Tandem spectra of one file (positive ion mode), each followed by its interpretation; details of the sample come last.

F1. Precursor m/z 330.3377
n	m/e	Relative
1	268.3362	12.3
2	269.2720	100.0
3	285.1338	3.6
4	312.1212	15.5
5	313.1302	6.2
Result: Ion formula C20H44NO2+; adduct and structure open. Estimated probability 0.92. Observed at 9.2 min.

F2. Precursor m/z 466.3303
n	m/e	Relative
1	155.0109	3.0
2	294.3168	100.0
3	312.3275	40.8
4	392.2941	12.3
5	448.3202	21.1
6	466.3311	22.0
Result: C23H49NO6P+; most likely C23H48NO6P as [M+H]+. No structure assigned. Likely class: Glycerophospholipids. Estimated probability 0.98. Observed at 10.5 min.
Peak assignments: 466.3311 C23H49NO6P+ precursor; 448.3202 C23H47NO5P+ (loss of H2O); 392.2941 C20H43NO4P+ (loss of C3H6O2); 312.3275 C20H42NO+ (loss of C3H7O5P); 294.3168 C20H40N+ (loss of C3H9O6P)

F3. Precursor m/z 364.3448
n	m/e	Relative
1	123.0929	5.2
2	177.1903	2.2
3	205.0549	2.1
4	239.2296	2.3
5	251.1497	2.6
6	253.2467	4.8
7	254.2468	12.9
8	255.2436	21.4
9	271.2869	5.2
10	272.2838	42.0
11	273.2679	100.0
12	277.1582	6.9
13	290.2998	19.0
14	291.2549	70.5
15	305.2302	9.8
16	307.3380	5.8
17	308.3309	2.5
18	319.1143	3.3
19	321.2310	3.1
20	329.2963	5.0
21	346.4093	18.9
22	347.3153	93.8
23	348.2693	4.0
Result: Unassigned. Observed at 10.2 min.

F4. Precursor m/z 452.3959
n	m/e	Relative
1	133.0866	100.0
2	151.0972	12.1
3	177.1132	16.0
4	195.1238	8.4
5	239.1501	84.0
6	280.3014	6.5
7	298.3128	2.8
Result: C24H54NO6+; most likely C24H50O6 as [M+NH4]+. No structure assigned. Likely class: Organooxygen compounds. Estimated probability 0.94. Observed at 9.0 min.
Chance of each structure for C24H50O6 [M+NH4]+: 55% CCCCCCCCCCCCCCOCCOCCOCCOCCOCCO; 45% something else
Peak assignments: 239.1501 C10H23O6+; 195.1238 C8H19O5+; 151.0972 C6H15O4+

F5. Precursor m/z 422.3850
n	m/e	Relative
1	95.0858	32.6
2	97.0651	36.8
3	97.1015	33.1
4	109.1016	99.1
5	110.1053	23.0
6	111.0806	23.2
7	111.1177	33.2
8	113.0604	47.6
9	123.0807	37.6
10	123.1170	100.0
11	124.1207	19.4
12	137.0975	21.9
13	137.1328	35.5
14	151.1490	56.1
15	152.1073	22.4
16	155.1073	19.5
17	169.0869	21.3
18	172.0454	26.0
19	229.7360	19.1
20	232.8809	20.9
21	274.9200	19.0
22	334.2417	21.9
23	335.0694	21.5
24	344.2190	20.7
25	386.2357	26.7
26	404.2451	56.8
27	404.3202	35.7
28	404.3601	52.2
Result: Ion formula C23H52NO5+; adduct and structure open. Another ion of the same compound would help confirm this. Estimated probability 0.95. Observed at 10.7 min.
Peak assignments: 155.1073 C9H15O2+; 152.1073 C9H14NO+; 151.1490 C11H19+; 137.1328 C10H17+; 137.0975 C9H13O+; 123.1170 C9H15+; 123.0807 C8H11O+; 113.0604 C6H9O2+; 111.1177 C8H15+; 111.0806 C7H11O+; 109.1016 C8H13+; 97.1015 C7H13+; 97.0651 C6H9O+; 95.0858 C7H11+

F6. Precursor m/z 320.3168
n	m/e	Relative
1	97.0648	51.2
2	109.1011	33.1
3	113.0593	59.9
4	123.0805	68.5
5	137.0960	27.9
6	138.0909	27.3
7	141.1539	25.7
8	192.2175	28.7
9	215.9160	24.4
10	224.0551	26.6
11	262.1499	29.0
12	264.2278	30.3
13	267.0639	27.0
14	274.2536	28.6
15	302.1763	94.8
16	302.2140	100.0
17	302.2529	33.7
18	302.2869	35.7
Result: No confident match or formula. Observed at 10.2 min.

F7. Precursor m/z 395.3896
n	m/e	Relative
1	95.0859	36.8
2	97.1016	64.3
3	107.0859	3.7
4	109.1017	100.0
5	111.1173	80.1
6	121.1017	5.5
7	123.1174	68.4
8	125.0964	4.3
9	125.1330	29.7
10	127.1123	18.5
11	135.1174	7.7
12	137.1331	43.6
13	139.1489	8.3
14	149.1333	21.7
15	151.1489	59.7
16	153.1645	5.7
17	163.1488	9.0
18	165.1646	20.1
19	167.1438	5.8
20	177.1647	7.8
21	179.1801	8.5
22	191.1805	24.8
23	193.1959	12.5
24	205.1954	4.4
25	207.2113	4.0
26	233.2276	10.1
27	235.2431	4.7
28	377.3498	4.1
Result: C26H51O2+; most likely C26H50O2 as [M+H]+. No structure assigned. Estimated probability 0.80. Observed at 10.5 min.
Peak assignments: 235.2431 C17H31+ (loss of C9H20O2); 205.1954 C15H25+ (loss of C11H26O2); 193.1959 C14H25+; 191.1805 C14H23+; 179.1801 C13H23+; 177.1647 C13H21+; 167.1438 C11H19O+; 165.1646 C12H21+; 163.1488 C12H19+; 153.1645 C11H21+; 151.1489 C11H19+; 149.1333 C11H17+; 139.1489 C10H19+; 137.1331 C10H17+; 135.1174 C10H15+; 127.1123 C8H15O+; 125.1330 C9H17+; 125.0964 C8H13O+; 123.1174 C9H15+; 121.1017 C9H13+; 111.1173 C8H15+; 109.1017 C8H13+; 97.1016 C7H13+; 95.0859 C7H11+

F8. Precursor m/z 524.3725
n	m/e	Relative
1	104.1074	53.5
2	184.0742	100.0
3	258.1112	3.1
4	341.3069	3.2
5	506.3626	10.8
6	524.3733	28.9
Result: Lipid: LPC 18:0 (C26H54NO7P, [M+H]+). Observed at 9.4 min.
Peak assignments: 524.3733 C26H55NO7P+ precursor; 506.3626 C26H53NO6P+ (loss of H2O); 184.0742 C5H15NO4P+; 104.1074 C5H14NO+

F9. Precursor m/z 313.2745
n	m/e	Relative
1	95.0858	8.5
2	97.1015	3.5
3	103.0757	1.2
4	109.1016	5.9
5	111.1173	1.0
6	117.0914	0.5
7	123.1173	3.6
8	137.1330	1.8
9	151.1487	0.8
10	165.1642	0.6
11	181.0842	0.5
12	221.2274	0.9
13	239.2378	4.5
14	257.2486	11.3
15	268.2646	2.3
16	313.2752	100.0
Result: Ion formula C19H37O3+; adduct and structure open. Likely class: Glycerolipids. Estimated probability 1.00. Observed at 9.9 min.
Peak assignments: 313.2752 C19H37O3+ precursor; 257.2486 C16H33O2+ (loss of C3H4O); 239.2378 C16H31O+ (loss of C3H6O2); 221.2274 C16H29+ (loss of C3H8O3); 165.1642 C12H21+ (loss of C7H16O3); 151.1487 C11H19+ (loss of C8H18O3); 137.1330 C10H17+ (loss of C9H20O3); 123.1173 C9H15+ (loss of C10H22O3); 117.0914 C6H13O2+ (loss of C13H24O); 111.1173 C8H15+; 109.1016 C8H13+; 103.0757 C5H11O2+; 97.1015 C7H13+; 95.0858 C7H11+

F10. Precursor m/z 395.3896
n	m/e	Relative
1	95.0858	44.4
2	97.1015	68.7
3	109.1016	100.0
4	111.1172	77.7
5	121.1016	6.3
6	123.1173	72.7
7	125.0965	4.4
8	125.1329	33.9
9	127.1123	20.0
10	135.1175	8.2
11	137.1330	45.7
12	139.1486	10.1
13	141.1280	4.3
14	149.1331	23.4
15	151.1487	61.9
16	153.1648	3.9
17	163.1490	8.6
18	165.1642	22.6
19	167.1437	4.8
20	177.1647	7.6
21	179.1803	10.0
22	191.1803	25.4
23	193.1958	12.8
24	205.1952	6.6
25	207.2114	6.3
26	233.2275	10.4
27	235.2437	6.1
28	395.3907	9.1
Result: C26H51O2+; most likely C26H50O2 as [M+H]+. No structure assigned. Estimated probability 0.80. Observed at 10.3 min.
Peak assignments: 395.3907 C26H51O2+ precursor; 235.2437 C17H31+ (loss of C9H20O2); 207.2114 C15H27+ (loss of C11H24O2); 205.1952 C15H25+ (loss of C11H26O2); 193.1958 C14H25+; 191.1803 C14H23+; 179.1803 C13H23+; 177.1647 C13H21+; 167.1437 C11H19O+; 165.1642 C12H21+; 163.1490 C12H19+; 151.1487 C11H19+; 149.1331 C11H17+; 141.1280 C9H17O+; 139.1486 C10H19+; 137.1330 C10H17+; 135.1175 C10H15+; 127.1123 C8H15O+; 125.1329 C9H17+; 125.0965 C8H13O+; 123.1173 C9H15+; 121.1016 C9H13+; 111.1172 C8H15+; 109.1016 C8H13+; 97.1015 C7H13+; 95.0858 C7H11+

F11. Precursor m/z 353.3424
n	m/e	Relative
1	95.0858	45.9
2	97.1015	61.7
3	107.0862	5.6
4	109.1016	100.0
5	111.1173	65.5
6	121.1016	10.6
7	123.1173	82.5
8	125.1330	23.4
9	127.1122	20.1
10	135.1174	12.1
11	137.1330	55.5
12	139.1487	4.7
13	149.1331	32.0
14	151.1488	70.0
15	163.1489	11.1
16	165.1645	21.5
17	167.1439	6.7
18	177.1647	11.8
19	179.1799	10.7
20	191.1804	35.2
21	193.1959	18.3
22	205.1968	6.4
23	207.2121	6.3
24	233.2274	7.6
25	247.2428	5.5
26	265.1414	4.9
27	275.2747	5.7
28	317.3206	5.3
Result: C23H45O2+; most likely C23H44O2 as [M+H]+. No structure assigned. Estimated probability 0.93. Observed at 9.0 min.
Peak assignments: 317.3206 C23H41+ (loss of 2 H2O); 275.2747 C20H35+ (loss of C3H10O2); 207.2121 C15H27+ (loss of C8H18O2); 193.1959 C14H25+ (loss of C9H20O2); 191.1804 C14H23+ (loss of C9H22O2); 179.1799 C13H23+ (loss of C10H22O2); 177.1647 C13H21+ (loss of C10H24O2); 167.1439 C11H19O+ (loss of C12H26O); 165.1645 C12H21+ (loss of C11H24O2); 163.1489 C12H19+ (loss of C11H26O2); 151.1488 C11H19+; 149.1331 C11H17+; 139.1487 C10H19+; 137.1330 C10H17+; 135.1174 C10H15+; 127.1122 C8H15O+; 125.1330 C9H17+; 123.1173 C9H15+; 121.1016 C9H13+; 111.1173 C8H15+; 109.1016 C8H13+; 107.0862 C8H11+; 97.1015 C7H13+; 95.0858 C7H11+

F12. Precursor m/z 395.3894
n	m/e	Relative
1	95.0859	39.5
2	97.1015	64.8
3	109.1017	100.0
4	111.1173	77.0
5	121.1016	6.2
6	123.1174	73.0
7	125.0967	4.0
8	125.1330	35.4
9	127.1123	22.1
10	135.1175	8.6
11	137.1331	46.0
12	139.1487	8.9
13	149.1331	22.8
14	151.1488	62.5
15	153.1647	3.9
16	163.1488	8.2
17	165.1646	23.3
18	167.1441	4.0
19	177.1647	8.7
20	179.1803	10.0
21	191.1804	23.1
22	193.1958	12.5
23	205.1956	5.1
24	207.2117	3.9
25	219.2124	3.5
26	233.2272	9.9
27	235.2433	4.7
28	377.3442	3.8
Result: C26H51O2+; most likely C26H50O2 as [M+H]+. No structure assigned. Estimated probability 0.81. Observed at 10.6 min.
Peak assignments: 235.2433 C17H31+ (loss of C9H20O2); 205.1956 C15H25+ (loss of C11H26O2); 193.1958 C14H25+; 191.1804 C14H23+; 179.1803 C13H23+; 177.1647 C13H21+; 167.1441 C11H19O+; 165.1646 C12H21+; 163.1488 C12H19+; 151.1488 C11H19+; 149.1331 C11H17+; 139.1487 C10H19+; 137.1331 C10H17+; 135.1175 C10H15+; 127.1123 C8H15O+; 125.1330 C9H17+; 123.1174 C9H15+; 121.1016 C9H13+; 111.1173 C8H15+; 109.1017 C8H13+; 97.1015 C7H13+; 95.0859 C7H11+

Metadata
Organism: Homo sapiens
MS platform: LTQ Orbitrap Velos
Sample metadata: strain: HEK293T-ACE2; treatment: SARS-CoV-2 infection (USA-WA1/2020); time: 24 h; material: cells
Study: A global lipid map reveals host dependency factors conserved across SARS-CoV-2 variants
Keywords: SARS-CoV-2, coronavirus, COVID-19, lipidomics, triacylglycerol, lipid droplets
